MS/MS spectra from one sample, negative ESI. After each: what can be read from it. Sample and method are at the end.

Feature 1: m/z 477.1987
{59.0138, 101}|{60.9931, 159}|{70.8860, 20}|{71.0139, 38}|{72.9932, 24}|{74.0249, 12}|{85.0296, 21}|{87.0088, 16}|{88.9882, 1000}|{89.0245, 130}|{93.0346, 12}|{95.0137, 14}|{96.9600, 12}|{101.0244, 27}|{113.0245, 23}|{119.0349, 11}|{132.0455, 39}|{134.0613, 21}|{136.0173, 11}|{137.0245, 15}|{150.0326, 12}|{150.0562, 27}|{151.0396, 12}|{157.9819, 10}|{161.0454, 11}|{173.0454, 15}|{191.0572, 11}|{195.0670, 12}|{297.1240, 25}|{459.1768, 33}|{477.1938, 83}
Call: Fragments: 89.0245 C3H5O3-, 88.9882 C2HO4-, 60.9931 CHO3-. Ion formula C21H33O12-; adduct and structure open. CE 27.5.

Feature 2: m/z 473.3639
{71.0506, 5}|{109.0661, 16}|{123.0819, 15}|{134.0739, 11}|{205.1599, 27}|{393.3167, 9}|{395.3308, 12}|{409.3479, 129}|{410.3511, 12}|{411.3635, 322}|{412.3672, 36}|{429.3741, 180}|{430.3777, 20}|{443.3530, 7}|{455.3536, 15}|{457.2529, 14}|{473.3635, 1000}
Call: Assigned ions: 429.3741 C29H49O2-, 411.3635 C29H47O-, 409.3479 C29H45O-. Ion formula C30H49O4-; adduct and structure open. CE 27.5.

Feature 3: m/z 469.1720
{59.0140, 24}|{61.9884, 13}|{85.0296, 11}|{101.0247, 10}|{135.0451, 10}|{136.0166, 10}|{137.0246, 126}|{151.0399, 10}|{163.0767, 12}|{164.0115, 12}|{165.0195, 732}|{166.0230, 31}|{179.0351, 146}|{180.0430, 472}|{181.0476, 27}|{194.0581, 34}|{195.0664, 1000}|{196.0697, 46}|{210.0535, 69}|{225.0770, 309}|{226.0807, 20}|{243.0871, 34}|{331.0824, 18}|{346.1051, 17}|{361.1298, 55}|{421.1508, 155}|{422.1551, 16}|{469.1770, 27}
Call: Main product ions: 225.0770 C11H13O5-, 195.0664 C10H11O4-, 165.0195 C8H5O4-. Ion C22H29O11-, likely [M-H]- of C22H30O11; structure open. CE 27.5.
Structure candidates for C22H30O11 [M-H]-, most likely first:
  COc1cc(C(O)C(CO)Oc2c(OC)cc(C(O)C(O)CO)cc2OC)cc(OC)c1O (in silico) (0.19)
  none of these (0.81)

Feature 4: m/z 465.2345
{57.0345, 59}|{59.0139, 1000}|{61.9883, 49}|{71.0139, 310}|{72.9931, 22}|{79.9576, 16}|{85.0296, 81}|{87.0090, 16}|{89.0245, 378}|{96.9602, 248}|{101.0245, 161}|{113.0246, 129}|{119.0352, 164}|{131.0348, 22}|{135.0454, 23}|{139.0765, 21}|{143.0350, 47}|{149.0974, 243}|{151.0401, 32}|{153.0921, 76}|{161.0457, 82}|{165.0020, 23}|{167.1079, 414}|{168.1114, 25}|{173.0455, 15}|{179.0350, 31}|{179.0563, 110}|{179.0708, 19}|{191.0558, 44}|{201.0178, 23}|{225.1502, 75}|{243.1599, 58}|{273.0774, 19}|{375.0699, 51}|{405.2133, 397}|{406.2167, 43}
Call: Main product ions: 405.2133 C19H33O9-, 167.1079 C10H15O2-, 59.0139 C2H3O2-. Ion C21H37O11-, likely [M+CH3COO]- of C19H34O9; structure open. CE 27.5.

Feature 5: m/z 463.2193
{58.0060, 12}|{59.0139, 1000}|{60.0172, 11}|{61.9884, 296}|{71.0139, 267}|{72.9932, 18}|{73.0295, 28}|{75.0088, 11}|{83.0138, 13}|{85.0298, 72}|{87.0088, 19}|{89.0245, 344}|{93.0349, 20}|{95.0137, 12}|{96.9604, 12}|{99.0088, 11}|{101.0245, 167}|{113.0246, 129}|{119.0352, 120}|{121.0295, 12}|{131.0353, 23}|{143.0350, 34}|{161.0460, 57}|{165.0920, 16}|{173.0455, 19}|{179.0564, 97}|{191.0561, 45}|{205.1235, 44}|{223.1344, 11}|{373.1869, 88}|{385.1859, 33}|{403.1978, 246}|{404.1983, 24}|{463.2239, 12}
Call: Ion formula C21H35O11-; adduct and structure open. CE 27.5.

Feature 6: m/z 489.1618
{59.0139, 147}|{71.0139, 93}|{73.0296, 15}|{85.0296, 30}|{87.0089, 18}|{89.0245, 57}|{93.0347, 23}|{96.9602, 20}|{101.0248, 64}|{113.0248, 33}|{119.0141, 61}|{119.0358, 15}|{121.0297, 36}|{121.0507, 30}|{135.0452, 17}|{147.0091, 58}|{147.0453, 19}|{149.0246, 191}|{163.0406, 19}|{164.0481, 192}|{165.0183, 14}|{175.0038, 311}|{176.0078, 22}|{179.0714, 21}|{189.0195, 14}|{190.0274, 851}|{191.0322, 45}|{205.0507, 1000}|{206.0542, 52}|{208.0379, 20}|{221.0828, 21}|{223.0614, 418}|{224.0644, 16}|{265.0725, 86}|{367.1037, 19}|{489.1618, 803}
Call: Main product ions: 223.0614 C11H11O5-, 205.0507 C11H9O4-. Ion formula C21H29O13-; adduct and structure open. CE 27.5.

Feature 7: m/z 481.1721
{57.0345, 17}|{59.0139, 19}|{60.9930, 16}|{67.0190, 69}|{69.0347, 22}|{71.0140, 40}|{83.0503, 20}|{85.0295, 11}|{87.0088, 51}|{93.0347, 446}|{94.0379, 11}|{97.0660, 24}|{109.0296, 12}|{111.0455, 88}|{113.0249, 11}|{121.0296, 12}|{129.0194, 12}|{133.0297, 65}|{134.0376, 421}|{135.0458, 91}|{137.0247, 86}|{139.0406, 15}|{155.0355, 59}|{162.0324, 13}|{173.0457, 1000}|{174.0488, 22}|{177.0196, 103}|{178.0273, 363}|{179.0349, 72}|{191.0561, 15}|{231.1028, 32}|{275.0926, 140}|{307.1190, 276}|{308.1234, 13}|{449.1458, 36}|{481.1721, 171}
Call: Fragments: 307.1190 C16H19O6-, 275.0926 C15H15O5-, 177.0196 C9H5O4-, 173.0457 C7H9O5-, 135.0458 C8H7O2-, 93.0347 C6H5O-. Ion formula C23H29O11-; adduct and structure open. CE 27.5.

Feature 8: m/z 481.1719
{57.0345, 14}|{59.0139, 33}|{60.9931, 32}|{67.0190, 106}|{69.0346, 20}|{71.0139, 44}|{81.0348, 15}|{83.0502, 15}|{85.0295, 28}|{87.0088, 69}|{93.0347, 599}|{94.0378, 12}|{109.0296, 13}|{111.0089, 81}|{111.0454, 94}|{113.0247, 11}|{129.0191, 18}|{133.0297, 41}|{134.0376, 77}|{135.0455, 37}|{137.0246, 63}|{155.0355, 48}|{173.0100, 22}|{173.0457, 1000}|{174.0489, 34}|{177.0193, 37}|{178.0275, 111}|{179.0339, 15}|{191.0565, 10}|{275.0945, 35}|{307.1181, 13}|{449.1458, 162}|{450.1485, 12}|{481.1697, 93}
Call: Fragments: 173.0457 C7H9O5-, 93.0347 C6H5O-. Ion C23H29O11-, likely [M-H]- of C23H30O11; structure open. CE 27.5.

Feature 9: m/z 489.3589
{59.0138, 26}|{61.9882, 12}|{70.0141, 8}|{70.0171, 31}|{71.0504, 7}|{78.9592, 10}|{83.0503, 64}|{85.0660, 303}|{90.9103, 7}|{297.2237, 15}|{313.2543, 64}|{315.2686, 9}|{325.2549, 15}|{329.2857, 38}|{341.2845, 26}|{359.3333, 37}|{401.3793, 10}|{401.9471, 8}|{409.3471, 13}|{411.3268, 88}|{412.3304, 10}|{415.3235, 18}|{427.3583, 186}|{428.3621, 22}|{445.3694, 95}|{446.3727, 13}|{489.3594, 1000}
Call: Main product ions: 445.3694 C29H49O3-, 427.3583 C29H47O2-, 411.3268 C28H43O2-, 85.0660 C5H9O-. Ion formula C30H49O5-; adduct and structure open. CE 27.5.

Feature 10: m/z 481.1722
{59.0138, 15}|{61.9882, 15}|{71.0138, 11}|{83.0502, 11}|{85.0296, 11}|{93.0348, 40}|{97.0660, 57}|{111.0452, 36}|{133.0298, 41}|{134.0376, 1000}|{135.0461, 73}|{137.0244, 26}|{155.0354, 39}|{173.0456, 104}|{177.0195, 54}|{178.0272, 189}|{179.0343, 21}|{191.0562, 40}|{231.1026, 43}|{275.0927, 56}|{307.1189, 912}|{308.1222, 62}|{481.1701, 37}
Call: Fragments: 307.1189 C16H19O6-, 173.0456 C7H9O5-, 135.0461 C8H7O2-. Ion C23H29O11-, likely [M-H]- of C23H30O11; structure open. CE 27.5.

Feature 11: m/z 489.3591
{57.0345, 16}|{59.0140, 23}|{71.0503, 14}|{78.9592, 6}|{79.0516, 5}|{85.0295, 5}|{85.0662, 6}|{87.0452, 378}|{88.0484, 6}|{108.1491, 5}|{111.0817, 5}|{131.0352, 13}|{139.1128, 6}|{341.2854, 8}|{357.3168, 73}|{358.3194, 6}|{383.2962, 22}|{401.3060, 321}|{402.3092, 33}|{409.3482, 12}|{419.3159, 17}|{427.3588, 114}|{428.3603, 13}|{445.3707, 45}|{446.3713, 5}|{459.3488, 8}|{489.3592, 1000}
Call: Main product ions: 445.3707 C29H49O3-, 427.3588 C29H47O2-, 401.3060 C26H41O3-, 357.3168 C25H41O-, 87.0452 C4H7O2-, 59.0140 C2H3O2-. Ion formula C30H49O5-; adduct and structure open. CE 27.5.

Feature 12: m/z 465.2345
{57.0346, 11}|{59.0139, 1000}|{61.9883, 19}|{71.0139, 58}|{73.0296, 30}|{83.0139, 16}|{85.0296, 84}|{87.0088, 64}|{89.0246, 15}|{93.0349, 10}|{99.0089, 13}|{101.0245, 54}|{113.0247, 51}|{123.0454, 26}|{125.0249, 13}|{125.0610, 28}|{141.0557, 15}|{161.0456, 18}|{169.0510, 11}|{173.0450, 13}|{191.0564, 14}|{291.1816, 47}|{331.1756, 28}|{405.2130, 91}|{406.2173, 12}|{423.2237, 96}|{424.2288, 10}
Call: Assigned ions: 423.2237 C19H35O10-, 405.2130 C19H33O9-, 87.0088 C3H3O3-, 85.0296 C4H5O2-, 71.0139 C3H3O2-, 59.0139 C2H3O2-. Ion formula C21H37O11-; adduct and structure open. CE 27.5.

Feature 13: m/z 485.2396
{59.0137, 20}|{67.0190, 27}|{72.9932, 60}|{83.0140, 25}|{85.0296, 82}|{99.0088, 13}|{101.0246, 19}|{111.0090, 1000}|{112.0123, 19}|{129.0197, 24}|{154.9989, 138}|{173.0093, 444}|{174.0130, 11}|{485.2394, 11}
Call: Peaks explained: 173.0093 C6H5O6-, 111.0090 C5H3O3-. Ion C24H37O10-, likely [M-H]- of C24H38O10; structure open. CE 27.5.

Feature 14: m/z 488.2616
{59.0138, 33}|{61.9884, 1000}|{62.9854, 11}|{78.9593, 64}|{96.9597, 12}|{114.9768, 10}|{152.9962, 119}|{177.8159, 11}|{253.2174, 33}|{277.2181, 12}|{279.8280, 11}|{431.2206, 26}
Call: Unknown. CE 27.5.

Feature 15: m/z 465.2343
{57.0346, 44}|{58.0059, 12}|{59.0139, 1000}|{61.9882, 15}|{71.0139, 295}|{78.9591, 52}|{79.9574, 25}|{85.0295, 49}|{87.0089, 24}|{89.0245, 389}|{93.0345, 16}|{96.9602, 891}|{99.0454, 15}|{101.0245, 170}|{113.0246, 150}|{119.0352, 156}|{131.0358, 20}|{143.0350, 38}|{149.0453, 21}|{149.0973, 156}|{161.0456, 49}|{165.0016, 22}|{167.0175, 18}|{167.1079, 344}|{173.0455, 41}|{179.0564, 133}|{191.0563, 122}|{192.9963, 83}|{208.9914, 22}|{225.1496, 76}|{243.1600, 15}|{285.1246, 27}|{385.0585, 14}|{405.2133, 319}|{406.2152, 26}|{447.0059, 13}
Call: Peaks explained: 89.0245 C3H5O3-, 59.0139 C2H3O2-. Ion C21H37O11-, likely [M+CH3COO]- of C19H34O9; structure open. CE 27.5.

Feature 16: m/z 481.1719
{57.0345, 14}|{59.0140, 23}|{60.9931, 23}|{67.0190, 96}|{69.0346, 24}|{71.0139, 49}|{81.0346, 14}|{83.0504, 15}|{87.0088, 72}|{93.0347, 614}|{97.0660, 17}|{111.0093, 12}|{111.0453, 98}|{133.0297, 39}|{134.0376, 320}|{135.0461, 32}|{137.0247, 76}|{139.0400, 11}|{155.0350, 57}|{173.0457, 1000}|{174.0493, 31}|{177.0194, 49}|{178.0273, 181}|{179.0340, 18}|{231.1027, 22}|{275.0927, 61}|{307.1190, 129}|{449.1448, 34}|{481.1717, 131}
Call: Main product ions: 173.0457 C7H9O5-, 93.0347 C6H5O-. Ion C23H29O11-, likely [M-H]- of C23H30O11; structure open. CE 27.5.

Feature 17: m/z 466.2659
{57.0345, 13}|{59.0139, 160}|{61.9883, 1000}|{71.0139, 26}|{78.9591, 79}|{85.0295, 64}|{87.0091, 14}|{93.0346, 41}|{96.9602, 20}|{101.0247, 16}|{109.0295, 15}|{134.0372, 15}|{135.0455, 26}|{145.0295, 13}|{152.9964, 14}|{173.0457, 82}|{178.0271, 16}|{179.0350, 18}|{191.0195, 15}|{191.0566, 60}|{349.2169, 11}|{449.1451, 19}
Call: Peaks explained: 191.0566 C7H11O6-, 173.0457 C7H9O5-, 85.0295 C4H5O2-, 59.0139 C2H3O2-. Precursor ion composition C21H40NO10-; no structure assigned. CE 27.5.

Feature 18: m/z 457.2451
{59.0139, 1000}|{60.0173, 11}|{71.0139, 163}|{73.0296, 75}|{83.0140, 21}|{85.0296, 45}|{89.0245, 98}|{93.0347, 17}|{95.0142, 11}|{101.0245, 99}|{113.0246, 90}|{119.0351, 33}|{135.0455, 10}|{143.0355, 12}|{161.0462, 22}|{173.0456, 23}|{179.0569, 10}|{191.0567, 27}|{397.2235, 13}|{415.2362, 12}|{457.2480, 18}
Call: Fragments: 101.0245 C4H5O3-, 89.0245 C3H5O3-, 71.0139 C3H3O2-, 59.0139 C2H3O2-. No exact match. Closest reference: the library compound, CC1=CC2C(CC1OC1OC(CO)C(O)C(O)C1O)C(C)CC(=O)C2C(C)C ([M+HCOO]- 443.2287), shifted by +14.0157 (+CH2). 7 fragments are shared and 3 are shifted. That gives C22H36O7 ([M+HCOO]-). Most simply one more CH2 (methylated form or homolog), position undetermined. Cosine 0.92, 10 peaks. CE 27.5.

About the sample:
Source given for the study: Phyllostachys edulis
Instrument: Q Exactive
Title: Reference metabolome of Phyllostachys edulis, several tissues, redundant spectra removed
